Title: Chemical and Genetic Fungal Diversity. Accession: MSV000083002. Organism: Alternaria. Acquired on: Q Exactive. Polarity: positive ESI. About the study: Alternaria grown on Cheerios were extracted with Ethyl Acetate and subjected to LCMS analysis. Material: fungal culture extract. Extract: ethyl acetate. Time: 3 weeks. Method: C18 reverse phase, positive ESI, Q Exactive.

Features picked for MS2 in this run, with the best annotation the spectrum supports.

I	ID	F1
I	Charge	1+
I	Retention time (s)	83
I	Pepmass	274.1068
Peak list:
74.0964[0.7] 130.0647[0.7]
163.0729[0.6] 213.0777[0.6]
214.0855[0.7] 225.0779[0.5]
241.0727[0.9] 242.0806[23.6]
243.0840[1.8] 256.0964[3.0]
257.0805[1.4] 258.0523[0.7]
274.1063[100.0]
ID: The ion is C15H16NO4+.
Fragment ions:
- m/z 242.0806 C14H12NO3+ (CH4O lost)
- m/z 256.0964 C15H14NO3+ (H2O lost)
- m/z 257.0805 C15H13O4+ (NH3 lost)
- m/z 274.1063 precursor

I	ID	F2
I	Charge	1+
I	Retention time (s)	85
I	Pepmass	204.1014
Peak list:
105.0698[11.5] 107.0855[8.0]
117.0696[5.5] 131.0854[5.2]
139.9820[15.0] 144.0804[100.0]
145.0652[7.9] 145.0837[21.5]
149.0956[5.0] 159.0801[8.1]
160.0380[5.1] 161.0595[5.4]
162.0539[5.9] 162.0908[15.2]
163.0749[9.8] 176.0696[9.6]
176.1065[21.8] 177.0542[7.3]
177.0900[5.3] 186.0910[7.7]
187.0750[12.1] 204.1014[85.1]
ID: The ion is C12H14NO2+.
Fragment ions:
- m/z 105.0698 C8H9+ (C4H5NO2 lost)
- m/z 107.0855 C8H11+ (C4H3NO2 lost)
- m/z 117.0696 C9H9+ (C3H5NO2 lost)
- m/z 131.0854 C10H11+ (C2H3NO2 lost)
- m/z 144.0804 C10H10N+ (C2H4O2 lost)
- m/z 145.0652 C10H9O+ (C2H5NO lost)
- m/z 149.0956 C10H13O+ (C2HNO lost)
- m/z 159.0801 C11H11O+ (CH3NO lost)
- m/z 160.0380 C9H6NO2+ (C3H8 lost)
- m/z 161.0595 C10H9O2+ (C2H5N lost)
- m/z 162.0539 C9H8NO2+ (C3H6 lost)
- m/z 162.0908 C10H12NO+ (C2H2O lost)
- m/z 163.0749 C10H11O2+ (C2H3N lost)
- m/z 176.0696 C10H10NO2+ (C2H4 lost)
- m/z 176.1065 C11H14NO+ (CO lost)
- m/z 177.0900 C11H13O2+ (HCN lost)
- m/z 186.0910 C12H12NO+ (H2O lost)
- m/z 187.0750 C12H11O2+ (NH3 lost)
- m/z 204.1014 precursor

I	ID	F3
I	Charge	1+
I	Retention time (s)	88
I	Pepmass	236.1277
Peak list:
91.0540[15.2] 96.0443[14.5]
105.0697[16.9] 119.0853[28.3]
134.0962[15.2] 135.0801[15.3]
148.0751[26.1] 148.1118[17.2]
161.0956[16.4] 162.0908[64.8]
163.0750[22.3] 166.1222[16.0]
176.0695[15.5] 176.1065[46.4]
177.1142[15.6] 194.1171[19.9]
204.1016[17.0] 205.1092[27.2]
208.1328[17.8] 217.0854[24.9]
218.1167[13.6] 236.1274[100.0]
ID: The ion is C13H18NO3+.
Fragment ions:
- m/z 91.0540 C7H7+ (C6H11NO3 lost)
- m/z 96.0443 C5H6NO+ (C8H12O2 lost)
- m/z 105.0697 C8H9+ (C5H9NO3 lost)
- m/z 119.0853 C9H11+ (C4H7NO3 lost)
- m/z 134.0962 C9H12N+ (C4H6O3 lost)
- m/z 135.0801 C9H11O+ (C4H7NO2 lost)
- m/z 148.0751 C9H10NO+ (C4H8O2 lost)
- m/z 148.1118 C10H14N+ (C3H4O3 lost)
- m/z 161.0956 C11H13O+ (C2H5NO2 lost)
- m/z 162.0908 C10H12NO+ (C3H6O2 lost)
- m/z 163.0750 C10H11O2+ (C3H7NO lost)
- m/z 166.1222 C10H16NO+ (C3H2O2 lost)
- m/z 176.0695 C10H10NO2+ (C3H8O lost)
- m/z 176.1065 C11H14NO+ (C2H4O2 lost)
- m/z 194.1171 C11H16NO2+ (C2H2O lost)
- m/z 204.1016 C12H14NO2+ (CH4O lost)
- m/z 205.1092 C12H15NO2+•
- m/z 208.1328 C12H18NO2+ (CO lost)
- m/z 218.1167 C13H16NO2+ (H2O lost)
- m/z 236.1274 precursor

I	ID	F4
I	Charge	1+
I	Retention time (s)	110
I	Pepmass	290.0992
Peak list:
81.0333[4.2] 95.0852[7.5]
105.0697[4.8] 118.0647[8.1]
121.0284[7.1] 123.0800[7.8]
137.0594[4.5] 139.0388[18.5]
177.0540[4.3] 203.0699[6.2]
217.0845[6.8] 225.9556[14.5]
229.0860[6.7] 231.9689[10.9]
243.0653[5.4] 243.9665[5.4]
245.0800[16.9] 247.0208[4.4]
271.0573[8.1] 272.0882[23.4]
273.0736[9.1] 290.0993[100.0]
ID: The ion is C13H17NNaO5+.
Fragment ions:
- m/z 81.0333 C5H5O+
- m/z 95.0852 C7H11+ (C6H6NNaO5 lost)
- m/z 105.0697 C8H9+ (C5H8NNaO5 lost)
- m/z 118.0647 C8H8N+ (C5H9NaO5 lost)
- m/z 121.0284 C7H5O2+ (C6H12NNaO3 lost)
- m/z 123.0800 C8H11O+ (C5H6NNaO4 lost)
- m/z 137.0594 C8H9O2+ (C5H8NNaO3 lost)
- m/z 139.0388 C7H7O3+ (C6H10NNaO2 lost)
- m/z 177.0540 C10H9O3+ (C3H8NNaO2 lost)
- m/z 203.0699 C12H11O3+ (CH6NNaO2 lost)
- m/z 217.0845 C13H13O3+ (H4NNaO2 lost)
- m/z 272.0882 C13H15NNaO4+ (H2O lost)
- m/z 273.0736 C13H14NaO5+ (NH3 lost)
- m/z 290.0993 precursor

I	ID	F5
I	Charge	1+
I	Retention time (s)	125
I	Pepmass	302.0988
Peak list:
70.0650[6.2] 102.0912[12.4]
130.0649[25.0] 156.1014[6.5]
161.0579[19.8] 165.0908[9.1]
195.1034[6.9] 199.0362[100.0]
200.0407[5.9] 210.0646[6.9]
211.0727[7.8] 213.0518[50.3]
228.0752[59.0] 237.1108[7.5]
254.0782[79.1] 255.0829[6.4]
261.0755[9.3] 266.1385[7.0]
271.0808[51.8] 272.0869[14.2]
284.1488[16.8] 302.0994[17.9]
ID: Likely formula C14H17NO5 ([M+Na]+, ion C14H17NNaO5+).
Ranked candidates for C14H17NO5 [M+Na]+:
- C=C1C(O)C2(C(=O)N1OC)C(=CCC)C=CC(=O)C2O: 24%
- CCC=C1C=CC(=O)C(O)C12C(=O)N(OC)C1(C)OC21: 8%
- C=C1C2OC3(O)CC4OC3C2(C(=O)N1OC)C4C=CC: 3%
- not listed: 65%
Fragment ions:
- m/z 70.0650 C4H8N+
- m/z 102.0912 C5H12NO+
- m/z 130.0649 C9H8N+ (C5H9NaO5 lost)
- m/z 156.1014 C8H14NO2+ (C6H3NaO3 lost)
- m/z 161.0579 C8H10NaO2+ (C6H7NO3 lost)
- m/z 165.0908 C10H13O2+ (C4H4NNaO3 lost)
- m/z 199.0362 C10H8NaO3+ (C4H9NO2 lost)
- m/z 211.0727 C12H12NaO2+ (C2H5NO3 lost)
- m/z 213.0518 C11H10NaO3+ (C3H7NO2 lost)
- m/z 228.0752 C12H13NaO3+•
- m/z 237.1108 C13H17O4+ (CNNaO lost)
- m/z 254.0782 C13H13NNaO3+ (CH4O2 lost)
- m/z 261.0755 C14H13O5+ (H4NNa lost)
- m/z 271.0808 C13H14NNaO4+•
- m/z 302.0994 precursor

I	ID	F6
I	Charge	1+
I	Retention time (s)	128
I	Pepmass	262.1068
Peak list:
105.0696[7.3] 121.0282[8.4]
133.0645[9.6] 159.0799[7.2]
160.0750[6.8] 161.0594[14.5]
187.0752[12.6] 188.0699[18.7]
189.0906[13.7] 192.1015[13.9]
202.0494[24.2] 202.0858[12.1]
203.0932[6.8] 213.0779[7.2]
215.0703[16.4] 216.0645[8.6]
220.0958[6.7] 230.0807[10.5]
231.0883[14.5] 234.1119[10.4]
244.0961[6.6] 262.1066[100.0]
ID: The ion is C14H16NO4+.
Ranked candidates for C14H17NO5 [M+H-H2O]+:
- C=C1C(O)C2(C(=O)N1OC)C(=CCC)C=CC(=O)C2O: 12%
- CCC=C1C=CC(=O)C(O)C12C(=O)N(OC)C1(C)OC21: 3%
- not listed: 85%
Fragment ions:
- m/z 105.0696 C8H9+ (C6H7NO4 lost)
- m/z 121.0282 C7H5O2+ (C7H11NO2 lost)
- m/z 133.0645 C9H9O+ (C5H7NO3 lost)
- m/z 159.0799 C11H11O+ (C3H5NO3 lost)
- m/z 160.0750 C10H10NO+ (C4H6O3 lost)
- m/z 161.0594 C10H9O2+ (C4H7NO2 lost)
- m/z 187.0752 C12H11O2+ (C2H5NO2 lost)
- m/z 188.0699 C11H10NO2+ (C3H6O2 lost)
- m/z 189.0906 C12H13O2+ (C2H3NO2 lost)
- m/z 192.1015 C11H14NO2+ (C3H2O2 lost)
- m/z 202.0494 C11H8NO3+ (C3H8O lost)
- m/z 202.0858 C12H12NO2+ (C2H4O2 lost)
- m/z 203.0932 C12H13NO2+•
- m/z 213.0779 C13H11NO2+•
- m/z 215.0703 C13H11O3+ (CH5NO lost)
- m/z 216.0645 C12H10NO3+ (C2H6O lost)
- m/z 220.0958 C12H14NO3+ (C2H2O lost)
- m/z 230.0807 C13H12NO3+ (CH4O lost)
- m/z 231.0883 C13H13NO3+•
- m/z 234.1119 C13H16NO3+ (CO lost)
- m/z 244.0961 C14H14NO3+ (H2O lost)
- m/z 262.1066 precursor

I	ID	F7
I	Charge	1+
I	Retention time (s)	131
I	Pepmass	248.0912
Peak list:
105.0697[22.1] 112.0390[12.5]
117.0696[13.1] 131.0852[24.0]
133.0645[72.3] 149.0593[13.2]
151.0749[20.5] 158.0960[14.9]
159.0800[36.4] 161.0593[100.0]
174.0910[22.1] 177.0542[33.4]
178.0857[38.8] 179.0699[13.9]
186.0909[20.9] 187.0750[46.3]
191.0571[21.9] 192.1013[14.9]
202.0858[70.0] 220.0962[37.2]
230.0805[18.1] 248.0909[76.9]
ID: The ion is C13H14NO4+.
Fragment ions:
- m/z 105.0697 C8H9+ (C5H5NO4 lost)
- m/z 112.0390 C5H6NO2+ (C8H8O2 lost)
- m/z 117.0696 C9H9+ (C4H5NO4 lost)
- m/z 131.0852 C10H11+ (C3H3NO4 lost)
- m/z 133.0645 C9H9O+ (C4H5NO3 lost)
- m/z 149.0593 C9H9O2+ (C4H5NO2 lost)
- m/z 151.0749 C9H11O2+ (C4H3NO2 lost)
- m/z 158.0960 C11H12N+ (C2H2O4 lost)
- m/z 159.0800 C11H11O+ (C2H3NO3 lost)
- m/z 161.0593 C10H9O2+ (C3H5NO2 lost)
- m/z 174.0910 C11H12NO+ (C2H2O3 lost)
- m/z 177.0542 C10H9O3+ (C3H5NO lost)
- m/z 178.0857 C10H12NO2+ (C3H2O2 lost)
- m/z 179.0699 C10H11O3+ (C3H3NO lost)
- m/z 186.0909 C12H12NO+ (CH2O3 lost)
- m/z 187.0750 C12H11O2+ (CH3NO2 lost)
- m/z 191.0571 C10H9NO3+•
- m/z 192.1013 C11H14NO2+ (C2O2 lost)
- m/z 202.0858 C12H12NO2+ (CH2O2 lost)
- m/z 220.0962 C12H14NO3+ (CO lost)
- m/z 230.0805 C13H12NO3+ (H2O lost)
- m/z 248.0909 precursor

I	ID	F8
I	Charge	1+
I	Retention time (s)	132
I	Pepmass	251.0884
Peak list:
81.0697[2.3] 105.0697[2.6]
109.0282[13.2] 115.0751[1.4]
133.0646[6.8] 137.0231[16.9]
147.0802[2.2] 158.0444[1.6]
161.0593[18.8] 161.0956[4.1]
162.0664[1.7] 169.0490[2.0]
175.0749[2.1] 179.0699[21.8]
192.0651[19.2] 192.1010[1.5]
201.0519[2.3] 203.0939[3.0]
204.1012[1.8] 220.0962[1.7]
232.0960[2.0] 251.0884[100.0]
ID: Likely formula C11H16O5 ([M+Na]+, ion C11H16NaO5+).
Fragment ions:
- m/z 81.0697 C6H9+ (C5H7NaO5 lost)
- m/z 105.0697 C8H9+ (C3H7NaO5 lost)
- m/z 109.0282 C6H5O2+ (C5H11NaO3 lost)
- m/z 115.0751 C6H11O2+ (C5H5NaO3 lost)
- m/z 133.0646 C9H9O+ (C2H7NaO4 lost)
- m/z 137.0231 C7H5O3+ (C4H11NaO2 lost)
- m/z 147.0802 C10H11O+ (CH5NaO4 lost)
- m/z 161.0593 C10H9O2+ (CH7NaO3 lost)
- m/z 169.0490 C8H9O4+ (C3H7NaO lost)
- m/z 175.0749 C11H11O2+ (H5NaO3 lost)
- m/z 179.0699 C10H11O3+ (CH5NaO2 lost)
- m/z 251.0884 precursor

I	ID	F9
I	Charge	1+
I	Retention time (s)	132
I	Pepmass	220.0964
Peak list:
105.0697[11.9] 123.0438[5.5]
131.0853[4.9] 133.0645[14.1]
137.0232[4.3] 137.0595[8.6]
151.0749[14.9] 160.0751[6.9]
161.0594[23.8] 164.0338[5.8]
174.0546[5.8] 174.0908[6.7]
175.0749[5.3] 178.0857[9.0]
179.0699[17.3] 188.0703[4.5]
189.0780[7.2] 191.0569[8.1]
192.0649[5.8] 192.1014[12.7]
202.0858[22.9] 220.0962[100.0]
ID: The ion is C12H14NO3+. Co-elutes with F7, which gives this ion as a fragment: possibly formed in the source.
Fragment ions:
- m/z 105.0697 C8H9+ (C4H5NO3 lost)
- m/z 123.0438 C7H7O2+ (C5H7NO lost)
- m/z 131.0853 C10H11+ (C2H3NO3 lost)
- m/z 133.0645 C9H9O+ (C3H5NO2 lost)
- m/z 137.0232 C7H5O3+ (C5H9N lost)
- m/z 137.0595 C8H9O2+ (C4H5NO lost)
- m/z 151.0749 C9H11O2+ (C3H3NO lost)
- m/z 160.0751 C10H10NO+ (C2H4O2 lost)
- m/z 161.0594 C10H9O2+ (C2H5NO lost)
- m/z 164.0338 C8H6NO3+ (C4H8 lost)
- m/z 174.0546 C10H8NO2+ (C2H6O lost)
- m/z 174.0908 C11H12NO+ (CH2O2 lost)
- m/z 175.0749 C11H11O2+ (CH3NO lost)
- m/z 178.0857 C10H12NO2+ (C2H2O lost)
- m/z 179.0699 C10H11O3+ (C2H3N lost)
- m/z 188.0703 C11H10NO2+ (CH4O lost)
- m/z 189.0780 C11H11NO2+•
- m/z 191.0569 C10H9NO3+•
- m/z 192.0649 C10H10NO3+ (C2H4 lost)
- m/z 192.1014 C11H14NO2+ (CO lost)
- m/z 202.0858 C12H12NO2+ (H2O lost)
- m/z 220.0962 precursor

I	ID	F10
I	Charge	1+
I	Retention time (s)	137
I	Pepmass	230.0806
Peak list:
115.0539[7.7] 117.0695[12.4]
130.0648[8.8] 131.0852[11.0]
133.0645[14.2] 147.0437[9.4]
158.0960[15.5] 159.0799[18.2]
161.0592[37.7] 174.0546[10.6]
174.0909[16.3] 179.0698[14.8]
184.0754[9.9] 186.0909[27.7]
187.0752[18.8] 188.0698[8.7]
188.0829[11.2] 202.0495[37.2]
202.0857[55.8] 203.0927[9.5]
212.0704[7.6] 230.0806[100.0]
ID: The ion is C13H12NO3+. Possibly formed in the source.
Fragment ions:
- m/z 115.0539 C9H7+ (C4H5NO3 lost)
- m/z 117.0695 C9H9+ (C4H3NO3 lost)
- m/z 130.0648 C9H8N+ (C4H4O3 lost)
- m/z 131.0852 C10H11+ (C3HNO3 lost)
- m/z 133.0645 C9H9O+ (C4H3NO2 lost)
- m/z 147.0437 C9H7O2+ (C4H5NO lost)
- m/z 158.0960 C11H12N+ (C2O3 lost)
- m/z 159.0799 C11H11O+ (C2HNO2 lost)
- m/z 161.0592 C10H9O2+ (C3H3NO lost)
- m/z 174.0546 C10H8NO2+ (C3H4O lost)
- m/z 174.0909 C11H12NO+ (C2O2 lost)
- m/z 184.0754 C12H10NO+ (CH2O2 lost)
- m/z 186.0909 C12H12NO+ (CO2 lost)
- m/z 187.0752 C12H11O2+ (HNCO lost)
- m/z 188.0698 C11H10NO2+ (C2H2O lost)
- m/z 188.0829 C12H12O2+•
- m/z 202.0495 C11H8NO3+ (C2H4 lost)
- m/z 202.0857 C12H12NO2+ (CO lost)
- m/z 212.0704 C13H10NO2+ (H2O lost)
- m/z 230.0806 precursor

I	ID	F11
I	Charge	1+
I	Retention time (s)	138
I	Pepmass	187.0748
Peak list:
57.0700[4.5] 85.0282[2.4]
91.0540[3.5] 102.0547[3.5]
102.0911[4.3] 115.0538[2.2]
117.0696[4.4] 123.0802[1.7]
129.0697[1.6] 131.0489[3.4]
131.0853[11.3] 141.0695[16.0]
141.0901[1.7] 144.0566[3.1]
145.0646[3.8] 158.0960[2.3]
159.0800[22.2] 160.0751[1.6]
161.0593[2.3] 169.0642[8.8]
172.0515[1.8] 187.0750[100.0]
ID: The ion is C12H11O2+. Co-elutes with F10, which gives this ion as a fragment: possibly formed in the source.
Fragment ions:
- m/z 85.0282 C4H5O2+ (C8H6 lost)
- m/z 91.0540 C7H7+ (C5H4O2 lost)
- m/z 115.0538 C9H7+ (C3H4O2 lost)
- m/z 117.0696 C9H9+ (C3H2O2 lost)
- m/z 129.0697 C10H9+ (C2H2O2 lost)
- m/z 131.0489 C9H7O+ (C3H4O lost)
- m/z 131.0853 C10H11+ (C2O2 lost)
- m/z 141.0695 C11H9+ (CH2O2 lost)
- m/z 144.0566 C10H8O+•
- m/z 145.0646 C10H9O+ (C2H2O lost)
- m/z 159.0800 C11H11O+ (CO lost)
- m/z 161.0593 C10H9O2+ (C2H2 lost)
- m/z 169.0642 C12H9O+ (H2O lost)
- m/z 187.0750 precursor

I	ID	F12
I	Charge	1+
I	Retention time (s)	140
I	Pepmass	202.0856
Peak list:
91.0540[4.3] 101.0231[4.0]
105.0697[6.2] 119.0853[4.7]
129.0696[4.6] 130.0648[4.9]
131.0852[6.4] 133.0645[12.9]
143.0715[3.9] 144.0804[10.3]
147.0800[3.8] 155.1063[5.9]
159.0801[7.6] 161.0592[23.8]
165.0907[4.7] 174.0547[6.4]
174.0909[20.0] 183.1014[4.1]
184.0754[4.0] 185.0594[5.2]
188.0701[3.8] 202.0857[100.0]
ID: The ion is C12H12NO2+.
Fragment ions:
- m/z 91.0540 C7H7+ (C5H5NO2 lost)
- m/z 105.0697 C8H9+ (C4H3NO2 lost)
- m/z 119.0853 C9H11+ (C3HNO2 lost)
- m/z 129.0696 C10H9+ (C2H3NO2 lost)
- m/z 130.0648 C9H8N+ (C3H4O2 lost)
- m/z 131.0852 C10H11+ (C2HNO2 lost)
- m/z 133.0645 C9H9O+ (C3H3NO lost)
- m/z 144.0804 C10H10N+ (C2H2O2 lost)
- m/z 147.0800 C10H11O+ (C2HNO lost)
- m/z 159.0801 C11H11O+ (HNCO lost)
- m/z 161.0592 C10H9O2+ (C2H3N lost)
- m/z 174.0547 C10H8NO2+ (C2H4 lost)
- m/z 174.0909 C11H12NO+ (CO lost)
- m/z 184.0754 C12H10NO+ (H2O lost)
- m/z 185.0594 C12H9O2+ (NH3 lost)
- m/z 188.0701 C11H10NO2+ (CH2 lost)
- m/z 202.0857 precursor

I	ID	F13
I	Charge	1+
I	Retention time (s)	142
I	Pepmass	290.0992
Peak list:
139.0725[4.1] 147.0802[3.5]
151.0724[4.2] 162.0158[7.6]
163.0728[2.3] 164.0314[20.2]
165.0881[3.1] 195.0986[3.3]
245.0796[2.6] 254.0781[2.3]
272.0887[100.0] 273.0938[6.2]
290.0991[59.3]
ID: Likely formula C13H17NO5 ([M+Na]+, ion C13H17NNaO5+).
Fragment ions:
- m/z 139.0725 C6H12NaO2+ (C7H5NO3 lost)
- m/z 151.0724 C7H12NaO2+ (C6H5NO3 lost)
- m/z 162.0158 C6H5NNaO3+ (C7H12O2 lost)
- m/z 164.0314 C6H7NNaO3+ (C7H10O2 lost)
- m/z 272.0887 C13H15NNaO4+ (H2O lost)
- m/z 290.0991 precursor

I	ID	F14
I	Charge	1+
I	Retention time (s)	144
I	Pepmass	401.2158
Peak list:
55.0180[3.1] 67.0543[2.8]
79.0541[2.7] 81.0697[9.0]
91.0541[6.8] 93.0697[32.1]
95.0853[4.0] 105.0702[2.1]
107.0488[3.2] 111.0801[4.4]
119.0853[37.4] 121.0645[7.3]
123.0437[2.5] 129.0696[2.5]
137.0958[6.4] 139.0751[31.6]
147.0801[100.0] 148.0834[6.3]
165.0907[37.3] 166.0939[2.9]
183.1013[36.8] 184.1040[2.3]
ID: The ion is C20H33O8+.
Fragment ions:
- m/z 81.0697 C6H9+
- m/z 91.0541 C7H7+
- m/z 93.0697 C7H9+
- m/z 95.0853 C7H11+
- m/z 111.0801 C7H11O+
- m/z 119.0853 C9H11+
- m/z 121.0645 C8H9O+
- m/z 137.0958 C9H13O+
- m/z 139.0751 C8H11O2+
- m/z 147.0801 C10H11O+
- m/z 165.0907 C10H13O2+
- m/z 183.1013 C10H15O3+

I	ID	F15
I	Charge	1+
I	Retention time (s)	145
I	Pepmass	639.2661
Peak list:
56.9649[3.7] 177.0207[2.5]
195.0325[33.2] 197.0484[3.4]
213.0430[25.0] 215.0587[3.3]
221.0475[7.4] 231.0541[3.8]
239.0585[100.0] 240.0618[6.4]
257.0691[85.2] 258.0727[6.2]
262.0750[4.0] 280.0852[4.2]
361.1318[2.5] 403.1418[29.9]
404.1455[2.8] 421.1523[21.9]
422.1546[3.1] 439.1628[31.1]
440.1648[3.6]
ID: Ion C35H38F3N2O6+; neutral C35H37F3N2O6, RDBE 17; structure open.
Fragment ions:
- m/z 421.1523 C25H20F3N2O+

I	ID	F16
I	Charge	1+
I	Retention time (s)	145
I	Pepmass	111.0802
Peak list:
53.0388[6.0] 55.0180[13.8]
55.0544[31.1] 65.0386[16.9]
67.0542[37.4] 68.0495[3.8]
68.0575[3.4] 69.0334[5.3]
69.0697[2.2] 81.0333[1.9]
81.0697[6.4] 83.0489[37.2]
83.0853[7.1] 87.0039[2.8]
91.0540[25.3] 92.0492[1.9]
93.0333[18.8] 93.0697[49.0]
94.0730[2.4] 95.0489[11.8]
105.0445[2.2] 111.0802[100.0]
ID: The ion is C7H11O+.
Fragment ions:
- m/z 53.0388 C4H5+ (C3H6O lost)
- m/z 55.0180 C3H3O+ (C4H8 lost)
- m/z 55.0544 C4H7+ (C3H4O lost)
- m/z 65.0386 C5H5+ (C2H6O lost)
- m/z 67.0542 C5H7+ (C2H4O lost)
- m/z 69.0334 C4H5O+ (C3H6 lost)
- m/z 69.0697 C5H9+ (C2H2O lost)
- m/z 81.0697 C6H9+ (CH2O lost)
- m/z 83.0489 C5H7O+ (C2H4 lost)
- m/z 83.0853 C6H11+ (CO lost)
- m/z 93.0697 C7H9+ (H2O lost)
- m/z 95.0489 C6H7O+ (CH4 lost)
- m/z 111.0802 precursor

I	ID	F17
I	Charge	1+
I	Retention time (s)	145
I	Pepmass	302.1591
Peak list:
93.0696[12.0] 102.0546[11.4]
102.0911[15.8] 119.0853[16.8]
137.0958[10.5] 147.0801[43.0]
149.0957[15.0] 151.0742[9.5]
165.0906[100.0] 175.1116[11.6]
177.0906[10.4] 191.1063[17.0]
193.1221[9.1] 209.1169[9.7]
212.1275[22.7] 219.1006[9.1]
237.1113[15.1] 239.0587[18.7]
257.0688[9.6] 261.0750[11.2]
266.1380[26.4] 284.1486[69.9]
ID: The ion is C14H24NO6+.
Fragment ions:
- m/z 93.0696 C7H9+
- m/z 102.0546 C4H8NO2+
- m/z 102.0911 C5H12NO+
- m/z 119.0853 C9H11+ (C5H13NO6 lost)
- m/z 137.0958 C9H13O+ (C5H11NO5 lost)
- m/z 147.0801 C10H11O+ (C4H13NO5 lost)
- m/z 149.0957 C10H13O+ (C4H11NO5 lost)
- m/z 151.0742 C9H11O2+ (C5H13NO4 lost)
- m/z 165.0906 C10H13O2+ (C4H11NO4 lost)
- m/z 175.1116 C12H15O+ (C2H9NO5 lost)
- m/z 177.0906 C11H13O2+ (C3H11NO4 lost)
- m/z 191.1063 C12H15O2+ (C2H9NO4 lost)
- m/z 193.1221 C12H17O2+ (C2H7NO4 lost)
- m/z 209.1169 C12H17O3+ (C2H7NO3 lost)
- m/z 212.1275 C11H18NO3+ (C3H6O3 lost)
- m/z 219.1006 C13H15O3+ (CH9NO3 lost)
- m/z 237.1113 C13H17O4+ (CH7NO2 lost)
- m/z 266.1380 C14H20NO4+ (2 H2O lost)
- m/z 284.1486 C14H22NO5+ (H2O lost)

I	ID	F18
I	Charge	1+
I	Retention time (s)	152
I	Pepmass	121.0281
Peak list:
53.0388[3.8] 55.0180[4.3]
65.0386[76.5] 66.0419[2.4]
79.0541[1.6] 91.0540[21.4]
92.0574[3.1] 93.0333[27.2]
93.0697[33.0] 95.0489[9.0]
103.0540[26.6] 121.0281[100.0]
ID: The ion is C7H5O2+.
Fragment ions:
- m/z 55.0180 C3H3O+ (C4H2O lost)
- m/z 65.0386 C5H5+ (C2O2 lost)
- m/z 93.0333 C6H5O+ (CO lost)
- m/z 121.0281 precursor

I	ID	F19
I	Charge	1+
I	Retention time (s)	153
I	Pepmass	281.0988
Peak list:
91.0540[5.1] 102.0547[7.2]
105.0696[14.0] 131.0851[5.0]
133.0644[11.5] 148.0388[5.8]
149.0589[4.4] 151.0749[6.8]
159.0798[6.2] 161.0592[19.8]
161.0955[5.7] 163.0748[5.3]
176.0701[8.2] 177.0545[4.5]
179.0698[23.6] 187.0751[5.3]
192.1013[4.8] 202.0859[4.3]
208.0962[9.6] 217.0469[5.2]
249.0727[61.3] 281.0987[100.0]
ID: Likely formula C12H18O6 ([M+Na]+, ion C12H18NaO6+).
Fragment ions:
- m/z 91.0540 C7H7+ (C5H11NaO6 lost)
- m/z 105.0696 C8H9+ (C4H9NaO6 lost)
- m/z 131.0851 C10H11+ (C2H7NaO6 lost)
- m/z 133.0644 C9H9O+ (C3H9NaO5 lost)
- m/z 149.0589 C9H9O2+ (C3H9NaO4 lost)
- m/z 151.0749 C9H11O2+ (C3H7NaO4 lost)
- m/z 159.0798 C11H11O+ (CH7NaO5 lost)
- m/z 161.0592 C10H9O2+ (C2H9NaO4 lost)
- m/z 161.0955 C11H13O+ (CH5NaO5 lost)
- m/z 163.0748 C10H11O2+ (C2H7NaO4 lost)
- m/z 177.0545 C10H9O3+ (C2H9NaO3 lost)
- m/z 179.0698 C10H11O3+ (C2H7NaO3 lost)
- m/z 187.0751 C12H11O2+ (H7NaO4 lost)
- m/z 249.0727 C11H14NaO5+ (CH4O lost)
- m/z 281.0987 precursor

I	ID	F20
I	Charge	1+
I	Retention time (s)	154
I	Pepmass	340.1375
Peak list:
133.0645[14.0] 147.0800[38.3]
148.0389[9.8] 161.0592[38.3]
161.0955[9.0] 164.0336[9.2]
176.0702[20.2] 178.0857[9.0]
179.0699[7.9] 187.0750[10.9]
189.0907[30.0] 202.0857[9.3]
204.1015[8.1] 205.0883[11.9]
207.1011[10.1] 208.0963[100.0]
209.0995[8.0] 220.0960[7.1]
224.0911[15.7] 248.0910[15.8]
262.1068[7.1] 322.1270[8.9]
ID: Likely formula C16H21NO7 ([M+H]+, ion C16H22NO7+).
Fragment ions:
- m/z 133.0645 C9H9O+
- m/z 147.0800 C10H11O+ (C6H11NO6 lost)
- m/z 148.0389 C8H6NO2+ (C8H16O5 lost)
- m/z 161.0592 C10H9O2+ (C6H13NO5 lost)
- m/z 161.0955 C11H13O+ (C5H9NO6 lost)
- m/z 164.0336 C8H6NO3+ (C8H16O4 lost)
- m/z 176.0702 C10H10NO2+ (C6H12O5 lost)
- m/z 178.0857 C10H12NO2+ (C6H10O5 lost)
- m/z 179.0699 C10H11O3+ (C6H11NO4 lost)
- m/z 187.0750 C12H11O2+ (C4H11NO5 lost)
- m/z 189.0907 C12H13O2+ (C4H9NO5 lost)
- m/z 202.0857 C12H12NO2+ (C4H10O5 lost)
- m/z 204.1015 C12H14NO2+ (C4H8O5 lost)
- m/z 205.0883 C15H11N+•
- m/z 207.1011 C12H15O3+ (C4H7NO4 lost)
- m/z 208.0963 C11H14NO3+ (C5H8O4 lost)
- m/z 220.0960 C12H14NO3+ (C4H8O4 lost)
- m/z 224.0911 C11H14NO4+ (C5H8O3 lost)
- m/z 248.0910 C13H14NO4+ (C3H8O3 lost)
- m/z 262.1068 C14H16NO4+ (C2H6O3 lost)
- m/z 322.1270 C16H20NO6+ (H2O lost)

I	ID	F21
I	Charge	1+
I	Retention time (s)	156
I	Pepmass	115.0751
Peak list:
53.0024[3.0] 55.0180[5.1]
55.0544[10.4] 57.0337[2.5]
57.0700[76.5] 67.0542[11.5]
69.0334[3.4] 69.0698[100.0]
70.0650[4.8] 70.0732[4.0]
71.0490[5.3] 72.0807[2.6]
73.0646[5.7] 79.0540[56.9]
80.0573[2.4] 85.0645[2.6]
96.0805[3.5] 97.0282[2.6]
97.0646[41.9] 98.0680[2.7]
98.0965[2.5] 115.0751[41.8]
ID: The ion is C6H11O2+.
Fragment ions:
- m/z 55.0180 C3H3O+ (C3H8O lost)
- m/z 55.0544 C4H7+ (C2H4O2 lost)
- m/z 57.0700 C4H9+ (C2H2O2 lost)
- m/z 67.0542 C5H7+ (CH4O2 lost)
- m/z 69.0698 C5H9+ (CH2O2 lost)
- m/z 71.0490 C4H7O+ (C2H4O lost)
- m/z 73.0646 C4H9O+ (C2H2O lost)
- m/z 79.0540 C6H7+ (2 H2O lost)
- m/z 97.0646 C6H9O+ (H2O lost)
- m/z 115.0751 precursor

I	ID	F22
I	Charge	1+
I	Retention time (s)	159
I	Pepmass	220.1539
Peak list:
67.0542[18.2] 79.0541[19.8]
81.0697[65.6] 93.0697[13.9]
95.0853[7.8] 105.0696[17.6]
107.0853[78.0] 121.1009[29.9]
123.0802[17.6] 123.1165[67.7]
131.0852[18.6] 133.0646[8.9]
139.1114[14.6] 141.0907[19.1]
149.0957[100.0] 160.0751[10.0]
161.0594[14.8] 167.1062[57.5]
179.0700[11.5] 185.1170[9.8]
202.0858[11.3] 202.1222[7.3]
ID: Likely formula C10H18O4 ([M+NH4]+, ion C10H22NO4+).
Fragment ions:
- m/z 67.0542 C5H7+ (C5H15NO4 lost)
- m/z 79.0541 C6H7+ (C4H15NO4 lost)
- m/z 81.0697 C6H9+ (C4H13NO4 lost)
- m/z 93.0697 C7H9+ (C3H13NO4 lost)
- m/z 95.0853 C7H11+ (C3H11NO4 lost)
- m/z 105.0696 C8H9+ (C2H13NO4 lost)
- m/z 107.0853 C8H11+ (C2H11NO4 lost)
- m/z 123.0802 C8H11O+ (C2H11NO3 lost)
- m/z 123.1165 C9H15+ (CH7NO4 lost)
- m/z 131.0852 C10H11+ (H11NO4 lost)
- m/z 139.1114 C9H15O+ (CH7NO3 lost)
- m/z 141.0907 C8H13O2+ (C2H9NO2 lost)
- m/z 149.0957 C10H13O+ (H9NO3 lost)
- m/z 167.1062 C10H15O2+ (2 H2O + NH3 lost)
- m/z 185.1170 C10H17O3+ (H2O + NH3 lost)

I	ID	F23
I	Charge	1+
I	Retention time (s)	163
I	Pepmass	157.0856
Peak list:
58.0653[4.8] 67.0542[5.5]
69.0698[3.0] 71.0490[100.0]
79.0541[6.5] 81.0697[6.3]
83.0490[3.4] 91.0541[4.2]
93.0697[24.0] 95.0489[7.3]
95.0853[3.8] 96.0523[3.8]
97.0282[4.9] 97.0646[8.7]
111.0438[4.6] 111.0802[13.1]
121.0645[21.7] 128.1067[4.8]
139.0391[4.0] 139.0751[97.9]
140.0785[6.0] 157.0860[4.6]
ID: The ion is C8H13O3+.
Fragment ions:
- m/z 67.0542 C5H7+ (C3H6O3 lost)
- m/z 71.0490 C4H7O+ (C4H6O2 lost)
- m/z 79.0541 C6H7+ (C2H6O3 lost)
- m/z 81.0697 C6H9+ (C2H4O3 lost)
- m/z 91.0541 C7H7+ (CH6O3 lost)
- m/z 93.0697 C7H9+ (CH2O2 + H2O lost)
- m/z 95.0489 C6H7O+ (C2H6O2 lost)
- m/z 97.0282 C5H5O2+ (C3H8O lost)
- m/z 97.0646 C6H9O+ (C2H4O2 lost)
- m/z 111.0438 C6H7O2+ (C2H6O lost)
- m/z 111.0802 C7H11O+ (CH2O2 lost)
- m/z 121.0645 C8H9O+ (2 H2O lost)
- m/z 139.0751 C8H11O2+ (H2O lost)
- m/z 157.0860 precursor

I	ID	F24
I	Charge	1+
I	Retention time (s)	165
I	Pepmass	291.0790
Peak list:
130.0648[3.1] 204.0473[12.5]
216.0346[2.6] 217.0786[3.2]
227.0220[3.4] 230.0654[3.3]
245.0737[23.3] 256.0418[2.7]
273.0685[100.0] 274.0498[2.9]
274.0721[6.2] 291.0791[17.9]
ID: The ion is C14H15N2O3S+.
Fragment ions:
- m/z 204.0473 C11H10NOS+ (C3H5NO2 lost)
- m/z 245.0737 C13H13N2OS+ (CH2O2 lost)
- m/z 273.0685 C14H13N2O2S+ (H2O lost)
- m/z 291.0791 precursor

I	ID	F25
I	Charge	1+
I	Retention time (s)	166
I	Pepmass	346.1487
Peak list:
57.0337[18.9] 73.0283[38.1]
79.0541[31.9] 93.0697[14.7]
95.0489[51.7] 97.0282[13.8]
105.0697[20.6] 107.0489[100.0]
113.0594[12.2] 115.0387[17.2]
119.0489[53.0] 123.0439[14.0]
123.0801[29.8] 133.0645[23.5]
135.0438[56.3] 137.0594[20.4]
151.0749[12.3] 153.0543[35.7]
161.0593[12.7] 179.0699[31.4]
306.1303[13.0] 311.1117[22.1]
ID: Likely formula C15H20O8 ([M+NH4]+, ion C15H24NO8+).
Fragment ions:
- m/z 57.0337 C3H5O+
- m/z 73.0283 C3H5O2+
- m/z 79.0541 C6H7+
- m/z 93.0697 C7H9+
- m/z 95.0489 C6H7O+
- m/z 97.0282 C5H5O2+
- m/z 105.0697 C8H9+
- m/z 107.0489 C7H7O+
- m/z 113.0594 C6H9O2+
- m/z 115.0387 C5H7O3+
- m/z 119.0489 C8H7O+
- m/z 123.0439 C7H7O2+
- m/z 123.0801 C8H11O+
- m/z 133.0645 C9H9O+
- m/z 135.0438 C8H7O2+
- m/z 137.0594 C8H9O2+
- m/z 151.0749 C9H11O2+ (C6H13NO6 lost)
- m/z 153.0543 C8H9O3+ (C7H15NO5 lost)
- m/z 161.0593 C10H9O2+ (C5H15NO6 lost)
- m/z 179.0699 C10H11O3+ (C5H13NO5 lost)
- m/z 311.1117 C15H19O7+ (H2O + NH3 lost)
